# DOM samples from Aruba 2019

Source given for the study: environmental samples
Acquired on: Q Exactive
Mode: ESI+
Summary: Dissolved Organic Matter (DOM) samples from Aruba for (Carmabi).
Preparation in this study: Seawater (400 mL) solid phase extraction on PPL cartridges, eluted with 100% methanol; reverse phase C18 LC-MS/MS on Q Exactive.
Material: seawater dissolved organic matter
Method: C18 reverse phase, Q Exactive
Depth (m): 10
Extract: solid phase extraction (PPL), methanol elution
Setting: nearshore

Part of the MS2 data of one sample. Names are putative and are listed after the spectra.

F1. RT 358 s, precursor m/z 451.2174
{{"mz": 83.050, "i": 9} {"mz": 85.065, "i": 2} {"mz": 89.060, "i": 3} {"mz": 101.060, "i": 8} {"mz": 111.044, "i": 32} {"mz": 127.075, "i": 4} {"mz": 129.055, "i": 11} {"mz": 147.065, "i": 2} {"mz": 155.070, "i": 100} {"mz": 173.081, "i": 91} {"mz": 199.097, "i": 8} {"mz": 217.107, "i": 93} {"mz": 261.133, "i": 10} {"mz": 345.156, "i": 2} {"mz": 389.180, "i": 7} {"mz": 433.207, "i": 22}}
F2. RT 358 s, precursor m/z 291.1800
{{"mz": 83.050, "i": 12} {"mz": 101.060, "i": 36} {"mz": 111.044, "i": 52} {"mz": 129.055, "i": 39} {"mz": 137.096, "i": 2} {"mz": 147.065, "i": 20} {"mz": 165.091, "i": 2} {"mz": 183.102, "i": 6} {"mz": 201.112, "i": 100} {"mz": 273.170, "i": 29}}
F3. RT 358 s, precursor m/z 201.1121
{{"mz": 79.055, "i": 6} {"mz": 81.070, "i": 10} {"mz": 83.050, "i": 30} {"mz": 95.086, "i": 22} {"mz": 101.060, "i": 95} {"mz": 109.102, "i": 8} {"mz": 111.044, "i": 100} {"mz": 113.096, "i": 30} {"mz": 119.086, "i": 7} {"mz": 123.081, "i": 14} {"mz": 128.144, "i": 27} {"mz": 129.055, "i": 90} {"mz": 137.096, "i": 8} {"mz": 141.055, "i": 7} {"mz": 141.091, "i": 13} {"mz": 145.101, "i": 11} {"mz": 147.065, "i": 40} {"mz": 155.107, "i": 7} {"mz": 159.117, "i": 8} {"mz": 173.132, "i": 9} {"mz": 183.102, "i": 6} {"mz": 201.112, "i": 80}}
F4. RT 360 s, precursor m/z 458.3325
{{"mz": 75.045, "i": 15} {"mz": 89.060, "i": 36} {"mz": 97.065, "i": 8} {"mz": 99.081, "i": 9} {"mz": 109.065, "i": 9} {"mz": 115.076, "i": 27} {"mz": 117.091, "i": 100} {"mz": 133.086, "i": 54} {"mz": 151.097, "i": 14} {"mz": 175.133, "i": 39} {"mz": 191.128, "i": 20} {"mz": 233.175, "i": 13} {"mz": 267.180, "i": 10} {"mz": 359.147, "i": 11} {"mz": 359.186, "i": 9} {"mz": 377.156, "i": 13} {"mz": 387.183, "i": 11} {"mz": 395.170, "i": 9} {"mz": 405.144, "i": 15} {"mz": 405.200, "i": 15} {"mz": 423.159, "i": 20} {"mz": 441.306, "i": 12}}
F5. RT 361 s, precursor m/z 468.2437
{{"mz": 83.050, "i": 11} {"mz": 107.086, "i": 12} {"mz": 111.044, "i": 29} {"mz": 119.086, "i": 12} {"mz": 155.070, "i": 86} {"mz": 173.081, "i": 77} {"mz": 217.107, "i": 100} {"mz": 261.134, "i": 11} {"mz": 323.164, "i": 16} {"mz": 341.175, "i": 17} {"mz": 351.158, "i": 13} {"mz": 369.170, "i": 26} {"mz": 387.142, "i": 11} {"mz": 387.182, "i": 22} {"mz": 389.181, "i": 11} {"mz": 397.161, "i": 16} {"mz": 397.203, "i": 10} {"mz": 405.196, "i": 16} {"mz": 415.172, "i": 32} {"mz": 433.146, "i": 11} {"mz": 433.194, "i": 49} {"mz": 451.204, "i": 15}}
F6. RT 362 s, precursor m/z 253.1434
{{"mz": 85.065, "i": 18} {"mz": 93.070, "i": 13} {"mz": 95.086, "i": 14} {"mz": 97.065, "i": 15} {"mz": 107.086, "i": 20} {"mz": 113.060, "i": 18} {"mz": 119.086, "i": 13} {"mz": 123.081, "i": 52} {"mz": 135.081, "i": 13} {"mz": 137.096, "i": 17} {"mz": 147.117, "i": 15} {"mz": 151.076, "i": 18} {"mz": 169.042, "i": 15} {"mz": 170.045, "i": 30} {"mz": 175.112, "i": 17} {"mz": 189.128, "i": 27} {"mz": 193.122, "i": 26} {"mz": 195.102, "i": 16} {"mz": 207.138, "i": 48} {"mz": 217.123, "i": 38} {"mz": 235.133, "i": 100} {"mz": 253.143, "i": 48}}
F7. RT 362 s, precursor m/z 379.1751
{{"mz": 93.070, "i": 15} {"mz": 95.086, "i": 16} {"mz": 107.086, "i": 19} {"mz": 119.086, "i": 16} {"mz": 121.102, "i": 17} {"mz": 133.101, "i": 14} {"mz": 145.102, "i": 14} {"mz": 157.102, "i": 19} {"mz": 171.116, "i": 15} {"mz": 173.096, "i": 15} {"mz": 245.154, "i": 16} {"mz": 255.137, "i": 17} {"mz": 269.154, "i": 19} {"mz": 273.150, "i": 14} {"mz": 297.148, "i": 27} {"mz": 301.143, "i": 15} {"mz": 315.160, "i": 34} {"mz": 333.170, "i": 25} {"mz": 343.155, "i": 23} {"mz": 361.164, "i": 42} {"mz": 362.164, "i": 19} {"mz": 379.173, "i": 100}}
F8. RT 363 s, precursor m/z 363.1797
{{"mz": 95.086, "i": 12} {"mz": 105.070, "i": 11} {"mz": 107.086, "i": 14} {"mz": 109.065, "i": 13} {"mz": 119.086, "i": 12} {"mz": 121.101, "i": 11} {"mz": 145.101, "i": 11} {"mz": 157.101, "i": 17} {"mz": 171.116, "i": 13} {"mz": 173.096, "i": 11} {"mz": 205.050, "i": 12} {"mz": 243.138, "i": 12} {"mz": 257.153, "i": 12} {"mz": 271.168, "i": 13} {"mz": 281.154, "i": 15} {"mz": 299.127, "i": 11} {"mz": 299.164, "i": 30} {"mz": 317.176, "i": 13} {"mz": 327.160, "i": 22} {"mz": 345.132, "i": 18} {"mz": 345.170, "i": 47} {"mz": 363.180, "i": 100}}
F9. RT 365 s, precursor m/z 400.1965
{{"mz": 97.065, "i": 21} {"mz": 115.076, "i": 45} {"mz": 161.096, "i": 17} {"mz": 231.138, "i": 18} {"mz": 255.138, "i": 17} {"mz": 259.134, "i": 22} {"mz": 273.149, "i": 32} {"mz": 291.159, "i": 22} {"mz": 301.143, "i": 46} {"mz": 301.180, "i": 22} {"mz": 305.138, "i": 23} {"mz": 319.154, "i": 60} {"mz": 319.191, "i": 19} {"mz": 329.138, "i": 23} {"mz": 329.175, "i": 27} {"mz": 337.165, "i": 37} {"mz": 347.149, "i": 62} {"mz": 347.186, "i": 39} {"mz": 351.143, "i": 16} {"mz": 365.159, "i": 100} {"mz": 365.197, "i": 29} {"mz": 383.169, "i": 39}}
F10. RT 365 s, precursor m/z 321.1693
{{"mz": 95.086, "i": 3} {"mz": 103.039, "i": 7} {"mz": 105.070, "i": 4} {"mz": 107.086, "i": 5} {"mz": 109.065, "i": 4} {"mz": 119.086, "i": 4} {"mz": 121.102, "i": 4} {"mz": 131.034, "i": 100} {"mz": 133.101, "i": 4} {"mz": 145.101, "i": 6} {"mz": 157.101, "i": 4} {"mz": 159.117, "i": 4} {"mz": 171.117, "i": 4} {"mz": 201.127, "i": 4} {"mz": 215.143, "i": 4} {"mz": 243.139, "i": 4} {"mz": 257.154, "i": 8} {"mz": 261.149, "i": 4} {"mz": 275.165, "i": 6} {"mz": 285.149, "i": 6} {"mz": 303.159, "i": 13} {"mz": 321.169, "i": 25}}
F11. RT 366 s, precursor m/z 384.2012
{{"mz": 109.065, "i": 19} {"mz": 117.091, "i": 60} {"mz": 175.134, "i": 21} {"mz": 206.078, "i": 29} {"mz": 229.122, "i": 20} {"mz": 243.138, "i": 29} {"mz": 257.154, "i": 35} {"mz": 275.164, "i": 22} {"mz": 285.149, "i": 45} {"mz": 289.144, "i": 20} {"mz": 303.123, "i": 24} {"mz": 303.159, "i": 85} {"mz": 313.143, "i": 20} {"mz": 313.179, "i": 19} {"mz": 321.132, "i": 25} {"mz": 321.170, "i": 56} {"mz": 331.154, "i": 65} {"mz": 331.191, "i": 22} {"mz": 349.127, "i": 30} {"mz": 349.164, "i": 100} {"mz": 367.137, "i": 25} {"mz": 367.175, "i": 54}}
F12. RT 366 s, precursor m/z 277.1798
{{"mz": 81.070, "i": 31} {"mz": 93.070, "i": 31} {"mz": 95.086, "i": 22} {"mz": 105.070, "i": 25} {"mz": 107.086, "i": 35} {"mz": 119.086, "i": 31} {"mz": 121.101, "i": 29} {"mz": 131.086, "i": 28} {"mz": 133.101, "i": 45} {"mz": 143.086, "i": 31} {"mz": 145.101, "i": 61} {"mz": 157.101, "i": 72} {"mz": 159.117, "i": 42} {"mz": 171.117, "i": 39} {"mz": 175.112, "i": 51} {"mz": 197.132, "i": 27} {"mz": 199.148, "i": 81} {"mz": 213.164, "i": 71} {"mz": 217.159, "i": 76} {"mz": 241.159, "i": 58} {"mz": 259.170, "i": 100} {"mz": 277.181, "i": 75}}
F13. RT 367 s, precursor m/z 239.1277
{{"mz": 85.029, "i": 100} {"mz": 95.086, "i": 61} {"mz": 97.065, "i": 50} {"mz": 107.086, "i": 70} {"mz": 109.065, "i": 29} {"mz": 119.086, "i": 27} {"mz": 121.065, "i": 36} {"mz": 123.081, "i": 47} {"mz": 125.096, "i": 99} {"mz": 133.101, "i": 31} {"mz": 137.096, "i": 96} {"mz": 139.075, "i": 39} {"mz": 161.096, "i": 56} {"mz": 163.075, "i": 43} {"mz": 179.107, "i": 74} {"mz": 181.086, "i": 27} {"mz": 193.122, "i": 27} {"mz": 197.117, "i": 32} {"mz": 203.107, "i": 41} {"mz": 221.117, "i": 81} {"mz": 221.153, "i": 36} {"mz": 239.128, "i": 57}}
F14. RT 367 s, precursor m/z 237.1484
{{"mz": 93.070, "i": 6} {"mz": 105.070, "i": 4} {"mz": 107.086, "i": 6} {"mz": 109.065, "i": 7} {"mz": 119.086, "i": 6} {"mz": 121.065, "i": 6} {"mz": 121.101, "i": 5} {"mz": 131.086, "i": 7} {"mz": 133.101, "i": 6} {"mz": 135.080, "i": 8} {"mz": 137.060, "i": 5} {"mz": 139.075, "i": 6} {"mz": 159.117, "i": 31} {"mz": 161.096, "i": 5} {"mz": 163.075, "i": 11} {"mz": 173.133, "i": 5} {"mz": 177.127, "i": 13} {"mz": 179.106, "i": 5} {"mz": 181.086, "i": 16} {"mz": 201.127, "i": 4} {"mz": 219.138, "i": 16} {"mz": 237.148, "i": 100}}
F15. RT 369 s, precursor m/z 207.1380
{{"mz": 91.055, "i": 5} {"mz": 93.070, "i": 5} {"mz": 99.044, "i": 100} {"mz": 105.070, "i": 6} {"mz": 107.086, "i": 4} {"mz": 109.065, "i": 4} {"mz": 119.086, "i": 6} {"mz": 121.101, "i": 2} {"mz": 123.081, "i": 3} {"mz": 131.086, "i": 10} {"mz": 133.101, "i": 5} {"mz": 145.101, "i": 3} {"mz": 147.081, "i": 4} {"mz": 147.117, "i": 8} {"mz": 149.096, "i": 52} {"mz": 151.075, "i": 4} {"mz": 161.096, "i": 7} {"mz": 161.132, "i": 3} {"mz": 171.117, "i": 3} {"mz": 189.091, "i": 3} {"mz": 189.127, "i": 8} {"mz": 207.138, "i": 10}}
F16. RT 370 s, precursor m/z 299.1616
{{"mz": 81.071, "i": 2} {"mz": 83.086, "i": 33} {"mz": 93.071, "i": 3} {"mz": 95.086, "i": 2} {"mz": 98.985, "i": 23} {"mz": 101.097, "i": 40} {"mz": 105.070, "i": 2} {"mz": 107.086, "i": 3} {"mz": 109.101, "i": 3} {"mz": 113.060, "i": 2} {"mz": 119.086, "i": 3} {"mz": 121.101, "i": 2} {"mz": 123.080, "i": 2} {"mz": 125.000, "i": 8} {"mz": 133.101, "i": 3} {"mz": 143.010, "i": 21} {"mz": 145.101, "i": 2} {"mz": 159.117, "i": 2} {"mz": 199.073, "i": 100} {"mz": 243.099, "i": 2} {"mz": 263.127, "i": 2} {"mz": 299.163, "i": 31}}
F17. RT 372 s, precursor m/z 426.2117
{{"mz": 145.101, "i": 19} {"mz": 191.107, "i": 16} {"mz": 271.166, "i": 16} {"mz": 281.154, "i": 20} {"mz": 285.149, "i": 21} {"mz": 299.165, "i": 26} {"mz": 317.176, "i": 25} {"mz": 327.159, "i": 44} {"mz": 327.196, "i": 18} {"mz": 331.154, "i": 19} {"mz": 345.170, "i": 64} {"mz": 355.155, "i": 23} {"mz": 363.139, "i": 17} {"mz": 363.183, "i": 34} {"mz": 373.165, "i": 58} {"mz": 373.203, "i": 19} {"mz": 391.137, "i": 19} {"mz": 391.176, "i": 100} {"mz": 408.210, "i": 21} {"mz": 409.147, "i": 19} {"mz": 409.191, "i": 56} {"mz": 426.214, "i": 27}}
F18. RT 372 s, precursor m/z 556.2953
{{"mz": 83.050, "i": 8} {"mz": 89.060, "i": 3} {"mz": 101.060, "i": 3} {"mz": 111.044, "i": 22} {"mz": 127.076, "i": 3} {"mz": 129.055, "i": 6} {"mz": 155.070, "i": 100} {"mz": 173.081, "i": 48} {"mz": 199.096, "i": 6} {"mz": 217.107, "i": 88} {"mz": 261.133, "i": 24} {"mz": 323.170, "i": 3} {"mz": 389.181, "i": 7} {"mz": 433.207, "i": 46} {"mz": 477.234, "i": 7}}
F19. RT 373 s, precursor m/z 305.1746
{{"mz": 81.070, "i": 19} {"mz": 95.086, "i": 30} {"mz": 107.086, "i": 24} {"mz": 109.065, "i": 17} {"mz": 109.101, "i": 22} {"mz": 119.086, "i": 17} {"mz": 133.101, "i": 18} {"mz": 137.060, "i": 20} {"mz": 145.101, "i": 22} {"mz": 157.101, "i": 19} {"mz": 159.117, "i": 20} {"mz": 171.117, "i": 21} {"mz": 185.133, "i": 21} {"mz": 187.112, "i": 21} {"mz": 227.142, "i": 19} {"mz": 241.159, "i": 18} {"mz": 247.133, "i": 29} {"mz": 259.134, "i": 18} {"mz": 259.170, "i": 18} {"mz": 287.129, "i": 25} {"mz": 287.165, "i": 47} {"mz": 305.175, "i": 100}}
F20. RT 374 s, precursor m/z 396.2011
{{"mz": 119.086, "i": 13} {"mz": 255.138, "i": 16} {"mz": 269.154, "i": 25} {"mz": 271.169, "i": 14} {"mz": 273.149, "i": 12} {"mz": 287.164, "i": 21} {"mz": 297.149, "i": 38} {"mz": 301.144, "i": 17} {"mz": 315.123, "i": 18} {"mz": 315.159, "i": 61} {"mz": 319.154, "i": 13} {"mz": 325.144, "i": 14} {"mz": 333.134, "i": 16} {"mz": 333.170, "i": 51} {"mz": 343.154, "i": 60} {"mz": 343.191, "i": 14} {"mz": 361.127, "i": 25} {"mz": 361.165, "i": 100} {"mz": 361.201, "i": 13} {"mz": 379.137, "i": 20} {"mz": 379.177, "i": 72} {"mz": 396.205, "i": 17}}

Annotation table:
F1 (451.2174): Ion C20H35O11+, likely [M+H]+ of C20H34O11; structure open.
Assigned peaks: 433.207 C20H33O10+ | 389.180 C18H29O9+ | 261.133 C12H21O6+ | 217.107 C10H17O5+ | 199.097 C10H15O4+ | 173.081 C8H13O4+ | 155.070 C8H11O3+ | 129.055 C6H9O3+ | 127.075 C7H11O2+ | 111.044 C6H7O2+ | 101.060 C5H9O2+ | 83.050 C5H7O+
Candidates for C20H34O11 [M+H]+, with the chance of each: 0.08 O=C(O)CCCCC(=O)OCCOCCOC(=O)CCCCC(=O)OCCOCCO (in silico) | 0.06 O=C(CCCCC(=O)OCCOCCOC(=O)CCCCC(=O)OCCO)OCCO (in silico) | 0.86 none of these
F2 (291.1800): Ion C14H27O6+, likely [M+H]+ of C14H26O6; structure open. Estimated probability 1.00.
Assigned peaks: 273.170 C14H25O5+ | 201.112 C10H17O4+ | 147.065 C6H11O4+ | 129.055 C6H9O3+ | 111.044 C6H7O2+ | 101.060 C5H9O2+ | 83.050 C5H7O+
Candidates for C14H26O6 [M+H]+, with the chance of each: 0.12 AA-BD2 linear, O=C(CCCCC(=O)OCCCCO)OCCCCO | 0.06 bis(3-hydroxybutyl) hexanedioate, CC(O)CCOC(=O)CCCCC(=O)OCCC(C)O | 0.03 bis(3-hydroxy-2-methylpropyl) hexanedioate, CC(CO)COC(=O)CCCCC(=O)OCC(C)CO | 0.79 none of these
F3 (201.1121): Ion formula C10H17O4+; adduct and structure open. Estimated probability 1.00.
Assigned peaks: 201.112 precursor | 183.102 C10H15O3+ | 155.107 C9H15O2+ | 147.065 C6H11O4+ | 141.091 C8H13O2+ | 141.055 C7H9O3+ | 137.096 C9H13O+ | 129.055 C6H9O3+ | 123.081 C8H11O+ | 119.086 C9H11+ | 113.096 C7H13O+ | 111.044 C6H7O2+ | 109.102 C8H13+ | 101.060 C5H9O2+ | 95.086 C7H11+ | 83.050 C5H7O+ | 81.070 C6H9+ | 79.055 C6H7+
F4 (458.3325): Ion C21H48NO9+, likely [M+NH4]+ of C21H44O9; structure open. Estimated probability 0.97.
Assigned peaks: 441.306 C21H45O9+ | 233.175 C12H25O4+ | 191.128 C9H19O4+ | 175.133 C9H19O3+ | 151.097 C6H15O4+ | 133.086 C6H13O3+ | 117.091 C6H13O2+ | 115.076 C6H11O2+ | 109.065 C7H9O+ | 99.081 C6H11O+ | 97.065 C6H9O+ | 89.060 C4H9O2+ | 75.045 C3H7O2+
Candidates for C21H44O9 [M+NH4]+, with the chance of each: 0.04 CC(CO)OCC(C)OCC(C)OCC(C)OCC(C)OCCOCCOCCO (in silico) | 0.03 CC(CO)OCC(C)OCC(C)OCC(C)OCC(C)OCC(C)OCC(O)CO | 0.03 OCCCOCCCOCCCOCCCOCCCOCCCOCC(O)CO (in silico) | 0.90 none of these
F5 (468.2437): Ion C20H38NO11+, likely [M+NH4]+ of C20H34O11; structure open.
Assigned peaks: 389.181 C18H29O9+ | 261.134 C12H21O6+ | 217.107 C10H17O5+ | 173.081 C8H13O4+ | 155.070 C8H11O3+ | 119.086 C9H11+ | 111.044 C6H7O2+ | 107.086 C8H11+ | 83.050 C5H7O+
Candidates for C20H34O11 [M+NH4]+, with the chance of each: 0.36 O=C(O)CCCCC(=O)OCCOCCOCCOCCOC(=O)CCCCC(=O)O | 0.64 none of these
F6 (253.1434): Ion formula C14H21O4+; adduct and structure open. Estimated probability 1.00.
Assigned peaks: 253.143 precursor | 235.133 C14H19O3+ | 217.123 C14H17O2+ | 207.138 C13H19O2+ | 195.102 C11H15O3+ | 193.122 C12H17O2+ | 189.128 C13H17O+ | 175.112 C12H15O+ | 151.076 C9H11O2+ | 147.117 C11H15+ | 137.096 C9H13O+ | 135.081 C9H11O+ | 123.081 C8H11O+ | 119.086 C9H11+ | 113.060 C6H9O2+ | 107.086 C8H11+ | 97.065 C6H9O+ | 95.086 C7H11+ | 93.070 C7H9+ | 85.065 C5H9O+
F7 (379.1751): No confident match or formula.
F8 (363.1797): Ion formula C20H27O6+; adduct and structure open. Estimated probability 1.00.
Assigned peaks: 363.180 precursor | 345.170 C20H25O5+ | 327.160 C20H23O4+ | 317.176 C19H25O4+ | 299.164 C19H23O3+ | 281.154 C19H21O2+ | 257.153 C17H21O2+ | 243.138 C16H19O2+ | 205.050 C11H9O4+ | 173.096 C12H13O+ | 171.116 C13H15+ | 157.101 C12H13+ | 145.101 C11H13+ | 121.101 C9H13+ | 119.086 C9H11+ | 109.065 C7H9O+ | 107.086 C8H11+ | 105.070 C8H9+ | 95.086 C7H11+
F9 (400.1965): Ion C19H30NO8+, likely [M+NH4]+ of C19H26O8; structure open.
Assigned peaks: 365.159 C19H25O7+ | 351.143 C18H23O7+ | 347.149 C19H23O6+ | 337.165 C18H25O6+ | 319.154 C18H23O5+ | 305.138 C17H21O5+ | 301.143 C18H21O4+ | 291.159 C17H23O4+ | 273.149 C17H21O3+ | 259.134 C16H19O3+ | 255.138 C17H19O2+ | 231.138 C15H19O2+ | 161.096 C11H13O+ | 115.076 C6H11O2+ | 97.065 C6H9O+
F10 (321.1693): Ion formula C18H25O5+; adduct and structure open.
Assigned peaks: 321.169 precursor | 303.159 C18H23O4+ | 285.149 C18H21O3+ | 275.165 C17H23O3+ | 257.154 C17H21O2+ | 243.139 C16H19O2+ | 157.101 C12H13+ | 145.101 C11H13+ | 131.034 C5H7O4+ | 107.086 C8H11+ | 103.039 C4H7O3+
F11 (384.2012): Ion C19H30NO7+, likely [M+NH4]+ of C19H26O7; structure open. Estimated probability 0.93.
Assigned peaks: 367.175 C19H27O7+ | 349.164 C19H25O6+ | 331.154 C19H23O5+ | 321.170 C18H25O5+ | 313.143 C19H21O4+ | 303.159 C18H23O4+ | 303.123 C17H19O5+ | 289.144 C17H21O4+ | 285.149 C18H21O3+ | 275.164 C17H23O3+ | 257.154 C17H21O2+ | 243.138 C16H19O2+ | 175.134 C9H19O3+ | 117.091 C6H13O2+ | 109.065 C7H9O+
F12 (277.1798): Ion formula C17H25O3+; adduct and structure open. Estimated probability 1.00.
Assigned peaks: 277.181 precursor | 259.170 C17H23O2+ | 241.159 C17H21O+ | 217.159 C15H21O+ | 213.164 C16H21+ | 199.148 C15H19+ | 197.132 C15H17+ | 175.112 C12H15O+ | 171.117 C13H15+ | 159.117 C12H15+ | 157.101 C12H13+ | 145.101 C11H13+ | 143.086 C11H11+ | 133.101 C10H13+ | 131.086 C10H11+ | 121.101 C9H13+ | 119.086 C9H11+ | 107.086 C8H11+ | 105.070 C8H9+ | 95.086 C7H11+ | 93.070 C7H9+ | 81.070 C6H9+
F13 (239.1277): Ion C13H19O4+, likely [M+H]+ of C13H18O4; structure open.
Assigned peaks: 239.128 precursor | 221.117 C13H17O3+ | 203.107 C13H15O2+ | 197.117 C11H17O3+ | 193.122 C12H17O2+ | 181.086 C10H13O3+ | 179.107 C11H15O2+ | 163.075 C10H11O2+ | 161.096 C11H13O+ | 139.075 C8H11O2+ | 137.096 C9H13O+ | 133.101 C10H13+ | 125.096 C8H13O+ | 123.081 C8H11O+ | 121.065 C8H9O+ | 119.086 C9H11+ | 109.065 C7H9O+ | 107.086 C8H11+ | 97.065 C6H9O+ | 95.086 C7H11+ | 85.029 C4H5O2+
F14 (237.1484): Ion formula C14H21O3+; adduct and structure open. Estimated probability 1.00.
Assigned peaks: 237.148 precursor | 219.138 C14H19O2+ | 201.127 C14H17O+ | 181.086 C10H13O3+ | 179.106 C11H15O2+ | 177.127 C12H17O+ | 173.133 C13H17+ | 163.075 C10H11O2+ | 161.096 C11H13O+ | 159.117 C12H15+ | 139.075 C8H11O2+ | 137.060 C8H9O2+ | 135.080 C9H11O+ | 133.101 C10H13+ | 131.086 C10H11+ | 121.101 C9H13+ | 121.065 C8H9O+ | 119.086 C9H11+ | 109.065 C7H9O+ | 107.086 C8H11+ | 105.070 C8H9+ | 93.070 C7H9+
F15 (207.1380): Ion formula C13H19O2+; adduct and structure open. Estimated probability 0.99.
Assigned peaks: 207.138 precursor | 189.127 C13H17O+ | 161.096 C11H13O+ | 151.075 C9H11O2+ | 149.096 C10H13O+ | 147.117 C11H15+ | 133.101 C10H13+ | 131.086 C10H11+ | 119.086 C9H11+ | 109.065 C7H9O+ | 105.070 C8H9+ | 99.044 C5H7O2+ | 93.070 C7H9+ | 91.055 C7H7+
F16 (299.1616): C12H27O6P, [M+H]+: Bis(2-butoxyethyl) hydrogen phosphate or an isomer (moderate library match). CCCCOCCOP(=O)(O)OCCOCCCC.
Assigned peaks: 299.163 precursor | 243.099 C8H20O6P+ | 199.073 C6H16O5P+ | 143.010 C2H8O5P+ | 101.097 C6H13O+ | 98.985 H4O4P+ | 83.086 C6H11+
F17 (426.2117): Ion C21H32NO8+, likely [M+NH4]+ of C21H28O8; structure open. Estimated probability 0.96.
Assigned peaks: 426.214 precursor | 391.176 C21H27O7+ | 373.165 C21H25O6+ | 355.155 C21H23O5+ | 345.170 C20H25O5+ | 331.154 C19H23O5+ | 327.159 C20H23O4+ | 317.176 C19H25O4+ | 299.165 C19H23O3+ | 285.149 C18H21O3+ | 281.154 C19H21O2+ | 191.107 C12H15O2+ | 145.101 C11H13+
F18 (556.2953): Ion C24H46NO13+, likely [M+NH4]+ of C24H42O13; structure open.
Assigned peaks: 477.234 C22H37O11+ | 261.133 C12H21O6+ | 217.107 C10H17O5+ | 199.096 C10H15O4+ | 173.081 C8H13O4+ | 155.070 C8H11O3+ | 129.055 C6H9O3+ | 111.044 C6H7O2+ | 83.050 C5H7O+
Candidates for C24H42O13 [M+NH4]+, with the chance of each: 0.18 O=C(CCCCC(=O)OCCOCCOC(=O)CCCCC(=O)OCCOCCO)OCCOCCO (in silico) | 0.82 none of these
F19 (305.1746): Ion formula C18H25O4+; adduct and structure open. Estimated probability 1.00.
Assigned peaks: 305.175 precursor | 287.165 C18H23O3+ | 259.170 C17H23O2+ | 259.134 C16H19O3+ | 247.133 C15H19O3+ | 241.159 C17H21O+ | 187.112 C13H15O+ | 185.133 C14H17+ | 171.117 C13H15+ | 159.117 C12H15+ | 157.101 C12H13+ | 145.101 C11H13+ | 137.060 C8H9O2+ | 133.101 C10H13+ | 119.086 C9H11+ | 109.101 C8H13+ | 109.065 C7H9O+ | 107.086 C8H11+ | 95.086 C7H11+ | 81.070 C6H9+
F20 (396.2011): Ion C20H30NO7+, likely [M+NH4]+ of C20H26O7; structure open.
Assigned peaks: 396.205 precursor | 361.165 C20H25O6+ | 343.154 C20H23O5+ | 333.170 C19H25O5+ | 333.134 C18H21O6+ | 325.144 C20H21O4+ | 319.154 C18H23O5+ | 315.159 C19H23O4+ | 315.123 C18H19O5+ | 301.144 C18H21O4+ | 297.149 C19H21O3+ | 287.164 C18H23O3+ | 273.149 C17H21O3+ | 271.169 C18H23O2+ | 269.154 C18H21O2+ | 255.138 C17H19O2+ | 119.086 C9H11+
